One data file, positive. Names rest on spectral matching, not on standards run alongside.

{"title": "F1", "prec_mz": 288.1599, "charge": "1+", "mz_values": [117.069, 131.048, 163.041, 175.047, 187.046, 188.046, 189.053, 191.059, 201.045, 229.084, 243.102, 244.104, 252.071, 286.202], "intensity_values": [0.075, 0.136, 0.075, 0.100, 0.176, 0.075, 0.309, 0.089, 0.100, 0.170, 1.000, 0.206, 0.095, 0.086], "assignment": ["", "C9H7O+ (loss of C8H15NO2)", "", "", "", "", "", "", "", "", "C15H15O3+ (loss of C2H7N)", "", "", ""]}
Assignment: Ion formula C17H22NO3+; adduct and structure open. Retention 364 s.

{"title": "F2", "prec_mz": 612.4272, "charge": "1+", "mz_values": [135.117, 149.135, 159.117, 161.131, 187.146, 198.114, 199.149, 295.242, 299.165, 415.300, 492.348, 510.335, 510.359, 612.426], "intensity_values": [0.033, 0.020, 0.034, 0.023, 0.036, 0.021, 0.024, 0.057, 0.058, 0.022, 0.051, 0.026, 0.031, 1.000], "assignment": ["C10H15+", "", "C12H15+", "", "", "C10H16NO3+", "C15H19+", "C22H31+", "C19H23O3+", "", "C32H46NO3+ (loss of C5H12O3)", "C32H46O5+•", "C32H48NO4+ (loss of C5H10O2)", "C37H58NO6+ (precursor)"]}
Assignment: Ion formula C37H58NO6+; adduct and structure open. Retention 435 s.

{"title": "F3", "prec_mz": 368.2222, "charge": "1+", "mz_values": [85.063, 159.101, 180.080, 181.089, 182.094, 195.103, 196.112, 197.114, 210.128, 233.118, 248.142, 266.156, 350.210, 368.225], "intensity_values": [0.087, 0.116, 0.123, 0.793, 0.151, 0.133, 1.000, 0.274, 0.229, 0.099, 0.234, 0.332, 0.096, 0.152], "assignment": ["", "", "C13H10N+ (loss of C10H20O3)", "C13H11N+•", "", "C11H15O3+ (loss of C12H15N)", "C14H14N+ (loss of C9H16O3)", "", "C15H16N+ (loss of C8H14O3)", "C14H17O3+ (loss of C9H13N)", "C15H20O3+•", "", "", "C23H30NO3+ (precursor)"]}
Assignment: Ion formula C23H30NO3+; adduct and structure open. Retention 511 s.

{"title": "F4", "prec_mz": 218.0817, "charge": "1+", "mz_values": [132.058, 144.081, 158.062, 159.069, 172.075, 173.084, 174.091, 200.071, 201.073, 218.082], "intensity_values": [0.005, 0.011, 0.008, 0.014, 0.010, 0.101, 0.021, 0.042, 0.005, 1.000], "assignment": ["", "C10H10N+ (loss of C2H2O3)", "", "C10H9NO+•", "C11H10NO+ (loss of CH2O2)", "C11H11NO+•", "C11H12NO+ (loss of CO2)", "C12H10NO2+ (loss of H2O)", "", "C12H12NO3+ (precursor)"]}
Assignment: Ion formula C12H12NO3+; adduct and structure open. Retention 97 s.

{"title": "F5", "prec_mz": 332.1499, "charge": "1+", "mz_values": [85.030, 105.036, 121.028, 123.033, 149.060, 168.063, 169.032, 184.953, 196.063, 207.021, 256.896, 287.978, 296.081, 311.053], "intensity_values": [0.046, 0.057, 0.357, 0.050, 1.000, 0.063, 0.053, 0.048, 0.067, 0.065, 0.057, 0.048, 0.048, 0.076], "assignment": ["", "", "C7H5O2+", "", "C9H9O2+ (loss of C9H13NO3)", "", "", "", "", "", "", "", "", ""]}
Assignment: Ion formula C18H22NO5+; adduct and structure open. Retention 31 s.

{"title": "F6", "prec_mz": 528.1719, "charge": "1+", "mz_values": [175.040, 203.069, 217.086, 227.069, 229.086, 231.051, 245.081, 246.085, 287.088, 493.132, 494.141, 495.140, 525.148, 525.230], "intensity_values": [0.143, 0.058, 0.069, 0.124, 0.045, 0.080, 1.000, 0.158, 0.061, 0.712, 0.101, 0.063, 0.058, 0.052], "assignment": ["C10H7O3+", "", "C13H13O3+", "", "C14H13O3+", "C9H11O7+", "C14H13O4+", "", "", "", "C23H26O12+•", "", "", ""]}
Assignment: Ion C23H30NO13+, likely [M+NH4]+ of C23H26O13; structure open. Likely class: Coumarins and derivatives. Retention 173 s.
Ranked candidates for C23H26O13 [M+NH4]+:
CC1(C)Oc2ccc3ccc(=O)oc3c2C(O)C1OC1OC(COC(=O)CC(=O)O)C(O)C(O)C1O (in silico) (16%)
something else (84%)

{"title": "F7", "prec_mz": 473.1650, "charge": "1+", "mz_values": [147.046, 161.058, 174.057, 175.039, 179.070, 207.065, 208.067, 229.066, 273.060, 351.091, 351.118, 369.120, 370.127, 471.206], "intensity_values": [0.093, 0.041, 0.042, 0.397, 0.042, 1.000, 0.130, 0.047, 0.047, 0.048, 0.045, 0.151, 0.038, 0.062], "assignment": ["", "", "", "C10H7O3+", "C10H11O3+", "C11H11O4+", "", "C17H9O+", "C11H13O8+", "", "", "", "", ""]}
Assignment: Ion C21H29O12+, likely [M+H]+ of C21H28O12; structure open. Likely class: Cinnamic acids and derivatives. Retention 168 s.
Ranked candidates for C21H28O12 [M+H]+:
COc1cc(C=CC(=O)OCC2OC(OC(C)(C)C(=O)O)C(O)C(O)C2O)cc(OC)c1O (52%)
something else (48%)

{"title": "F8", "prec_mz": 234.0762, "charge": "1+", "mz_values": [116.049, 132.081, 144.081, 146.060, 160.075, 162.055, 172.076, 173.080, 174.056, 175.060, 188.072, 189.076, 190.085, 234.076], "intensity_values": [0.012, 0.016, 0.038, 0.032, 0.031, 0.032, 0.078, 0.011, 0.144, 0.039, 0.061, 0.048, 0.040, 1.000], "assignment": ["C8H6N+ (loss of C4H6O4)", "C9H10N+ (loss of C3H2O4)", "C10H10N+ (loss of C2H2O4)", "C9H8NO+ (loss of C3H4O3)", "C10H10NO+ (loss of C2H2O3)", "C9H8NO2+ (loss of C3H4O2)", "C11H10NO+ (loss of CH2O3)", "", "C10H8NO2+ (loss of C2H4O2)", "", "C11H10NO2+ (loss of CH2O2)", "", "", "C12H12NO4+ (precursor)"]}
Assignment: Ion C12H12NO4+, likely [M+H]+ of C12H11NO4; structure open. Retention 87 s.

{"title": "F9", "prec_mz": 302.1392, "charge": "1+", "mz_values": [162.055, 174.055, 183.067, 188.071, 218.046, 224.102, 226.092, 226.122, 233.073, 234.076, 242.120, 252.103, 270.114, 302.139], "intensity_values": [0.049, 0.151, 0.043, 0.060, 0.413, 0.057, 0.096, 0.065, 0.079, 0.125, 0.041, 0.095, 0.057, 1.000], "assignment": ["C9H8NO2+ (loss of C8H12O2)", "C10H8NO2+ (loss of C7H12O2)", "", "C11H10NO2+ (loss of C6H10O2)", "C11H8NO4+ (loss of C6H12)", "", "", "C15H16NO+ (loss of C2H4O3)", "", "C12H12NO4+ (loss of C5H8)", "", "C16H14NO2+ (loss of CH6O2)", "", "C17H20NO4+ (precursor)"]}
Assignment: Ion C17H20NO4+, likely [M+H]+ of C17H19NO4; structure open. Retention 196 s.

{"title": "F10", "prec_mz": 511.1440, "charge": "1+", "mz_values": [127.038, 145.052, 159.031, 175.039, 203.069, 217.087, 227.071, 231.051, 245.081, 246.086, 247.092, 287.093, 493.131, 494.136], "intensity_values": [0.065, 0.038, 0.032, 0.184, 0.063, 0.037, 0.134, 0.044, 1.000, 0.103, 0.031, 0.039, 0.180, 0.048], "assignment": ["C6H7O3+", "", "", "C10H7O3+", "", "", "C14H11O3+", "", "C14H13O4+", "", "", "", "", ""]}
Assignment: Ion C23H27O13+, likely [M+H]+ of C23H26O13; structure open. Likely class: Coumarins and derivatives. Retention 172 s.
Ranked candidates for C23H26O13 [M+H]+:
CC1(C)Oc2ccc3ccc(=O)oc3c2C(O)C1OC1OC(COC(=O)CC(=O)O)C(O)C(O)C1O (in silico) (14%)
something else (86%)

{"title": "F11", "prec_mz": 166.0862, "charge": "1+", "mz_values": [84.961, 90.942, 99.050, 102.975, 120.082, 121.065, 121.086, 131.048, 136.951, 143.996, 144.981, 149.082, 161.006, 166.087], "intensity_values": [0.043, 0.045, 0.050, 0.077, 1.000, 0.034, 0.050, 0.050, 0.095, 0.118, 0.039, 0.059, 0.079, 0.653], "assignment": ["", "", "", "", "C8H10N+ (loss of CH2O2)", "", "", "", "", "", "", "", "", "C9H12NO2+ (precursor)"]}
Assignment: Ion C9H12NO2+, likely [M+H]+ of C9H11NO2; structure open. Retention 41 s.
Ranked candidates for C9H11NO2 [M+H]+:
Phenylalanine, NC(Cc1ccccc1)C(=O)O (43%)
2,3,5,6-tetrahydro-1H-indole-2-carboxylic acid, O=C(O)C1CC2=CCCC=C2N1 (4%)
Atrolactamide, CC(O)(C(N)=O)c1ccccc1 (3%)
something else (50%)

{"title": "F12", "prec_mz": 518.1880, "charge": "1+", "mz_values": [85.029, 178.026, 193.050, 194.054, 355.103, 356.108, 501.161], "intensity_values": [0.024, 0.049, 1.000, 0.089, 0.333, 0.040, 0.072], "assignment": ["", "", "C10H9O4+", "", "C16H19O9+ (loss of C6H13NO4)", "", "C22H29O13+ (loss of NH3)"]}
Assignment: Ion C22H32NO13+, likely [M+NH4]+ of C22H28O13; structure open. Likely class: Coumarins and derivatives. Retention 103 s.
Ranked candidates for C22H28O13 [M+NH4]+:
COc1cc2ccc(=O)oc2cc1OC1OC(COC2OC(C)C(O)C(O)C2O)C(O)C(O)C1O (19%)
COc1cc2oc(=O)ccc2cc1OC1OC(COC2OC(C)C(O)C(O)C2O)C(O)C(O)C1O (in silico) (3%)
something else (78%)

{"title": "F13", "prec_mz": 579.1991, "charge": "1+", "mz_values": [251.069, 258.085, 267.064, 268.069, 269.076, 286.082, 313.143, 334.117, 335.125, 336.129, 353.133, 495.104, 510.130, 579.200], "intensity_values": [0.063, 0.040, 0.095, 0.093, 0.039, 0.040, 0.042, 0.172, 0.357, 0.078, 0.089, 0.058, 0.067, 1.000], "assignment": ["C14H12NaO3+", "", "C14H12NaO4+", "", "", "C14H15NaO5+•", "C19H21O4+", "C19H19NaO4+•", "C19H20NaO4+", "", "", "C27H20NaO8+ (loss of C6H12)", "C28H23NaO8+•", "C33H32NaO8+ (precursor)"]}
Assignment: Ion C33H32NaO8+, likely [M+Na]+ of C33H32O8; structure open. Retention 484 s.
Ranked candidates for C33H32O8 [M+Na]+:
C=CC(C)(C)c1c2c(c(OC3c4c(ccc5ccc(=O)oc45)OC(C)(C)C3O)c3ccc(=O)oc13)C=CC(C)(C)O2 (9%)
C=CC(C)(C)c1c2c(cc3ccc(=O)oc13)C(OC1c3c(ccc4ccc(=O)oc34)OC(C)(C)C1O)=CC(C)(C)O2 (3%)
something else (88%)

{"title": "F14", "prec_mz": 570.1568, "charge": "1+", "mz_values": [131.045, 147.042, 177.031, 180.047, 226.053, 275.051, 276.055, 306.077, 404.092, 405.098, 406.100, 552.148, 567.239, 570.157], "intensity_values": [0.204, 0.307, 0.593, 0.546, 0.682, 0.303, 0.250, 0.386, 1.000, 0.418, 0.257, 0.900, 0.275, 0.200], "assignment": ["C4H7N2O3+", "", "", "", "", "", "", "", "", "", "", "C22H21F3N7O7+ (loss of H2O)", "", "C22H23F3N7O8+ (precursor)"]}
Assignment: Formula only (level 4): C22H22F3N7O8, [M+H]+. Retention 206 s.

{"title": "F15", "prec_mz": 264.1389, "charge": "1+", "mz_values": [103.055, 131.050, 132.052, 134.097, 264.138], "intensity_values": [0.063, 1.000, 0.081, 0.146, 0.433], "assignment": ["C8H7+ (loss of C10H11NO)", "C9H7O+ (loss of C9H11N)", "", "C9H12N+ (loss of C9H6O)", "C18H18NO+ (precursor)"]}
Assignment: Ion formula C18H18NO+; adduct and structure open. Retention 377 s.

{"title": "F16", "prec_mz": 625.1794, "charge": "1+", "mz_values": [287.083, 302.103, 321.149, 322.143, 324.084, 325.088, 563.364, 622.031, 623.027], "intensity_values": [0.030, 0.033, 0.024, 0.044, 1.000, 0.165, 0.026, 0.177, 0.027], "assignment": ["", "", "", "", "C16H15NNaO5+", "", "", "", ""]}
Assignment: Ion formula C32H30N2NaO10+; adduct and structure open. Retention 317 s.

{"title": "F17", "prec_mz": 562.3743, "charge": "1+", "mz_values": [149.098, 185.131, 193.125, 203.148, 327.233, 367.264, 395.258, 413.269, 414.272, 467.315, 485.325, 486.331, 507.311, 559.282], "intensity_values": [0.037, 0.031, 0.040, 0.033, 0.042, 0.038, 0.105, 1.000, 0.208, 0.063, 0.269, 0.057, 0.064, 0.058], "assignment": ["", "", "", "", "C22H31O2+", "", "", "C26H37O4+ (loss of C6H15NO3)", "", "C30H43O4+ (loss of C2H9NO3)", "", "", "", ""]}
Assignment: Ion C32H52NO7+, likely [M+NH4]+ of C32H48O7; structure open. Retention 402 s.

{"title": "F18", "prec_mz": 259.0970, "charge": "1+", "mz_values": [171.081, 184.053, 199.073, 201.055, 203.033, 213.054, 227.070, 228.078, 229.050, 230.052, 241.090, 243.066, 244.075, 259.097], "intensity_values": [0.025, 0.013, 0.018, 0.075, 0.027, 0.056, 0.142, 0.017, 0.490, 0.053, 0.014, 0.051, 0.047, 1.000], "assignment": ["C12H11O+ (loss of C3H4O3)", "", "", "C12H9O3+ (loss of C3H6O)", "", "", "C14H11O3+ (loss of CH4O)", "", "C13H9O4+ (loss of C2H6)", "", "", "C14H11O4+ (loss of CH4)", "", "C15H15O4+ (precursor)"]}
Assignment: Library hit: Xanthoxyletin; C15H14O4; [M+H]+; COc1c2c(cc3oc(=O)ccc13)OC(C)(C)C=C2. Retention 345 s.

{"title": "F19", "prec_mz": 196.1124, "charge": "1+", "mz_values": [142.066, 167.074, 180.081, 181.089, 182.092, 196.112], "intensity_values": [0.032, 0.034, 0.186, 1.000, 0.121, 0.948], "assignment": ["", "", "C13H10N+ (loss of CH4)", "C13H11N+•", "", "C14H14N+ (precursor)"]}
Assignment: Ion formula C14H14N+; adduct and structure open. Retention 351 s.

{"title": "F20", "prec_mz": 224.1075, "charge": "1+", "mz_values": [105.034, 106.037, 224.108], "intensity_values": [0.806, 0.060, 1.000], "assignment": ["C7H5O+ (loss of C8H9N)", "", "C15H14NO+ (precursor)"]}
Assignment: Ion formula C15H14NO+; adduct and structure open. May be an in-source fragment. Retention 282 s.

{"title": "F21", "prec_mz": 342.1711, "charge": "1+", "mz_values": [105.033, 106.037, 122.057, 160.075, 185.095, 189.091, 202.123, 203.126, 258.099, 306.148, 324.125, 324.161, 325.164, 340.092], "intensity_values": [1.000, 0.084, 0.032, 0.078, 0.039, 0.044, 0.159, 0.041, 0.039, 0.073, 0.042, 0.613, 0.076, 0.037], "assignment": ["C7H5O+", "", "", "C10H10NO+ (loss of C10H14O3)", "", "C12H13O2+ (loss of C8H11NO2)", "C13H16NO+ (loss of C7H8O3)", "", "", "C20H20NO2+ (loss of 2 H2O)", "", "C20H22NO3+ (loss of H2O)", "", ""]}
Assignment: Ion formula C20H24NO4+; adduct and structure open. Retention 272 s.

{"title": "F22", "prec_mz": 189.0550, "charge": "1+", "mz_values": [103.055, 130.028, 131.049, 132.051, 133.065, 151.033, 159.047, 160.038, 161.061, 176.042, 189.055], "intensity_values": [0.055, 0.023, 0.740, 0.063, 0.025, 0.031, 0.057, 0.024, 0.106, 0.027, 1.000], "assignment": ["C8H7+ (loss of C3H2O3)", "", "C9H7O+ (loss of C2H2O2)", "", "", "", "", "", "C10H9O2+ (loss of CO)", "", "C11H9O3+ (precursor)"]}
Assignment: Ion formula C11H9O3+; adduct and structure open. May be an in-source fragment. Retention 382 s.

{"title": "F23", "prec_mz": 324.2168, "charge": "1+", "mz_values": [121.065, 133.103, 159.082, 161.098, 187.114, 195.056, 205.122, 206.127, 282.088, 285.163, 294.075, 303.175, 310.112, 314.183], "intensity_values": [0.207, 0.050, 0.062, 0.075, 0.118, 0.056, 1.000, 0.079, 0.053, 0.054, 0.072, 0.056, 0.047, 0.101], "assignment": ["C8H9O+", "", "", "", "", "", "C13H17O2+ (loss of C5H13NO2)", "", "", "", "", "", "", ""]}
Assignment: Ion formula C18H30NO4+; adduct and structure open. Retention 441 s.

{"title": "F24", "prec_mz": 735.1373, "charge": "1+", "mz_values": [147.045, 148.048, 170.031, 177.052, 233.027, 234.029, 358.079, 361.062, 378.067, 379.065, 380.066, 383.092, 554.099, 554.584], "intensity_values": [0.303, 0.079, 0.022, 0.027, 0.149, 0.022, 0.022, 0.027, 0.023, 1.000, 0.206, 0.036, 0.046, 0.036], "assignment": ["C9H7O2+", "", "", "", "C6H10NaO8+", "", "", "", "", "C15H16NaO10+", "", "", "", ""]}
Assignment: Ion formula C30H32NaO20+; adduct and structure open. Retention 86 s.

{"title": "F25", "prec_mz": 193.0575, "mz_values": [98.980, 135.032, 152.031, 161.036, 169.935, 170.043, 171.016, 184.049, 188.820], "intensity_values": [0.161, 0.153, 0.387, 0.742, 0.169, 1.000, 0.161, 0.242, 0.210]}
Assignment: Unknown. Retention 411 s.

{"title": "F26", "prec_mz": 256.0966, "charge": "1+", "mz_values": [184.078, 185.087, 195.069, 198.053, 212.066, 213.078, 214.079, 241.075, 242.076, 256.097], "intensity_values": [0.009, 0.007, 0.010, 0.018, 0.014, 0.104, 0.008, 0.052, 0.008, 1.000], "assignment": ["", "", "", "", "", "C13H11NO2+•", "", "C14H11NO3+•", "", "C15H14NO3+ (precursor)"]}
Assignment: Ion C15H14NO3+, likely [M+H]+ of C15H13NO3; structure open. Retention 335 s.

{"title": "F27", "prec_mz": 313.1800, "charge": "1+", "mz_values": [145.064, 159.043, 159.081, 161.059, 173.061, 187.075, 189.055, 190.059, 201.054, 213.053, 215.070, 257.118, 258.121, 313.180], "intensity_values": [0.029, 0.019, 0.021, 0.040, 0.063, 0.040, 0.434, 0.033, 0.078, 0.027, 0.217, 0.529, 0.091, 1.000], "assignment": ["C10H9O+ (loss of C10H16O2)", "", "C11H11O+ (loss of C9H14O2)", "", "C11H9O2+ (loss of C9H16O)", "C12H11O2+ (loss of C8H14O)", "C11H9O3+ (loss of C9H16)", "", "", "", "C13H11O3+ (loss of C7H14)", "C16H17O3+ (loss of C4H8)", "", "C20H25O3+ (precursor)"]}
Assignment: Ion C20H25O3+, likely [M+H]+ of C20H24O3; structure open. Retention 515 s.

{"title": "F28", "prec_mz": 165.0548, "charge": "1+", "mz_values": [84.961, 123.117, 136.953, 137.060, 138.044, 138.064, 143.996, 162.003, 165.054], "intensity_values": [0.089, 0.032, 0.024, 0.625, 0.036, 0.087, 0.048, 0.043, 1.000], "assignment": ["", "", "", "C8H9O2+ (loss of CO)", "", "", "", "", "C9H9O3+ (precursor)"]}
Assignment: Ion formula C9H9O3+; adduct and structure open. Retention 93 s.

{"title": "F29", "prec_mz": 557.1881, "charge": "1+", "mz_values": [175.039, 203.069, 213.092, 227.069, 245.082, 246.088, 247.097, 263.095, 287.095, 407.135, 408.137, 409.130, 453.991, 555.170], "intensity_values": [0.127, 0.075, 0.057, 0.254, 1.000, 0.104, 0.058, 0.084, 0.060, 0.521, 0.173, 0.065, 0.052, 0.056], "assignment": ["C10H7O3+", "", "C14H13O2+", "", "C14H13O4+", "", "C14H15O4+", "", "", "C20H23O9+ (loss of C5H10O5)", "", "C23H21O7+ (loss of C2H12O7)", "", ""]}
Assignment: Ion C25H33O14+, likely [M+H]+ of C25H32O14; structure open. Likely class: Coumarins and derivatives. Retention 138 s.
Ranked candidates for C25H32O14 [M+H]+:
CC1(C)Oc2ccc3ccc(=O)oc3c2C(OC2OCC(O)C(O)C2O)C1OC1OC(CO)C(O)C(O)C1O (in silico) (9%)
CC1(C)Oc2ccc3ccc(=O)oc3c2C(O)C1OC1OC(COC2OCC(O)(CO)C2O)C(O)C(O)C1O (7%)
CC(C)(OC1OC(COC2OCC(O)(CO)C2O)C(O)C(O)C1O)C1Oc2ccc3ccc(=O)oc3c2C1O (5%)
something else (79%)

{"title": "F30", "prec_mz": 470.2026, "charge": "1+", "mz_values": [85.030, 119.089, 129.054, 144.080, 158.098, 162.093, 174.087, 186.096, 204.101, 290.139, 306.133, 308.149, 467.160, 468.150], "intensity_values": [0.174, 0.189, 0.248, 0.425, 0.431, 0.372, 0.156, 0.552, 0.953, 1.000, 0.366, 0.820, 0.277, 0.201], "assignment": ["", "", "", "", "C11H12N+", "", "", "", "C12H14NO2+", "C16H20NO4+ (loss of C6H12O6)", "", "C16H22NO5+ (loss of C6H10O5)", "", ""]}
Assignment: Ion formula C22H32NO10+; adduct and structure open. Retention 137 s.

{"title": "F31", "prec_mz": 533.1267, "charge": "1+", "mz_values": [167.069, 175.040, 176.045, 245.080, 246.083, 285.071, 337.065, 385.126, 447.126, 448.130, 489.136, 490.136, 495.133, 533.125], "intensity_values": [0.047, 0.033, 0.037, 0.079, 0.042, 0.042, 0.036, 0.075, 0.241, 0.076, 0.177, 0.063, 0.037, 1.000], "assignment": ["", "", "C8H9NaO3+•", "C14H13O4+", "", "", "", "C19H22NaO7+ (loss of C4H4O6)", "C20H24NaO10+ (loss of C3H2O3)", "", "C22H26NaO11+ (loss of CO2)", "", "", "C23H26NaO13+ (precursor)"]}
Assignment: Ion formula C23H26NaO13+; adduct and structure open. Retention 172 s.

{"title": "F32", "prec_mz": 736.3633, "charge": "1+", "mz_values": [354.652, 376.669, 377.170, 387.242, 664.342, 665.348, 692.338, 693.338, 708.361, 715.389, 716.389, 733.349, 733.860, 736.362], "intensity_values": [0.032, 0.057, 0.022, 0.025, 0.108, 0.040, 0.217, 0.081, 0.042, 0.044, 0.028, 0.040, 0.054, 1.000], "assignment": ["", "", "", "C24H32N2NaO+", "C32H47N7NaO7+ (loss of C3H4O2)", "", "C33H47N7NaO8+ (loss of C2H4O)", "", "", "", "", "", "", "C35H51N7NaO9+ (precursor)"]}
Assignment: Ion C35H51N7NaO9+, likely [M+Na]+ of C35H51N7O9; structure open. Likely class: Carboxylic acids and derivatives. Retention 217 s.

{"title": "F33", "prec_mz": 373.1862, "charge": "1+", "mz_values": [83.051, 101.059, 111.042, 112.046, 123.084, 129.053, 163.023, 169.085, 178.134, 187.096, 245.144, 246.147, 337.244, 373.186], "intensity_values": [0.033, 0.129, 0.140, 0.046, 0.038, 0.122, 0.044, 0.105, 0.036, 0.498, 0.070, 0.058, 0.037, 1.000], "assignment": ["", "C5H9O2+", "", "", "", "", "C5H7O6+", "C9H13O3+", "", "C9H15O4+ (loss of C9H14O4)", "", "", "", "C18H29O8+ (precursor)"]}
Assignment: Ion formula C18H29O8+; adduct and structure open. Another ion of the same compound would help confirm this. Retention 315 s.

{"title": "F34", "prec_mz": 338.1233, "charge": "1+", "mz_values": [134.060, 176.071, 177.075], "intensity_values": [0.046, 1.000, 0.108], "assignment": ["C8H8NO+", "C10H10NO2+ (loss of C6H10O5)", ""]}
Assignment: Ion C16H20NO7+, likely [M+H]+ of C16H19NO7; structure open. Retention 108 s.
Ranked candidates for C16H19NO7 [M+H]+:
Cn1c(=O)cc(OC2OC(CO)C(O)C(O)C2O)c2ccccc21 (in silico) (14%)
something else (86%)

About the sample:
Organism or sample type: Citrus sinensis
Instrument: maXis 4G
Preparation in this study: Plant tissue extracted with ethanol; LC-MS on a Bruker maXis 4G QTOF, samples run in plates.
This injection: hlb disease rating: 2.5; health: Unclassified; strain: Valencia; material: Roots; genotype: rootstock: Swingle
Project: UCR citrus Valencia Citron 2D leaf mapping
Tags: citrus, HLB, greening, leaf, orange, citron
